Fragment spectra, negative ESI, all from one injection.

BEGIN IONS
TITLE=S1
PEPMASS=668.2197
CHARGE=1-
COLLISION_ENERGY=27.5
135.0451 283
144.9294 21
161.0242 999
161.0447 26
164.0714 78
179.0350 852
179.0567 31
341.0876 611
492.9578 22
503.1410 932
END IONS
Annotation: Best ion formula, uncertain: C30H38NO16-. (p = 0.70).
Peak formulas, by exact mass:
  m/z 135.0451 C8H7O2-
  m/z 161.0242 C9H5O3-
  m/z 164.0714 C9H10NO2-
  m/z 179.0350 C9H7O4-
  m/z 341.0876 C15H17O9-
  m/z 503.1410 C21H27O14- (C9H11NO2 lost)

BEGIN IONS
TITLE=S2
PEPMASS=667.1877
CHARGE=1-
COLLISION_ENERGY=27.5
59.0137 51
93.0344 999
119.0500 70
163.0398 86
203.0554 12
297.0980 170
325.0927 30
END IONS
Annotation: Ion formula C30H35O17-; adduct and structure open. (p = 0.93).
Peak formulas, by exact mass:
  m/z 59.0137 C2H3O2-
  m/z 93.0344 C6H5O-
  m/z 119.0500 C8H7O-
  m/z 163.0398 C9H7O3-
  m/z 297.0980 C14H17O7-

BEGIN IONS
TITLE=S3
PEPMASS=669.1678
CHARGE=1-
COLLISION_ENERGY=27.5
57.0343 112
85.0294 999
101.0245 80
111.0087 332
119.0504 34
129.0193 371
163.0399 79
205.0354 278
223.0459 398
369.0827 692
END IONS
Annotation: Ion formula C29H33O18-; adduct and structure open. (p = 0.92).
Peak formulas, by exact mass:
  m/z 57.0343 C3H5O-
  m/z 85.0294 C4H5O2-
  m/z 101.0245 C4H5O3-
  m/z 111.0087 C5H3O3-
  m/z 129.0193 C5H5O4-
  m/z 163.0399 C9H7O3-
  m/z 205.0354 C7H9O7-
  m/z 223.0459 C7H11O8-
  m/z 369.0827 C16H17O10-

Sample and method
Study organism: Selaginella moellendorffii
MS platform: Q Exactive
Title: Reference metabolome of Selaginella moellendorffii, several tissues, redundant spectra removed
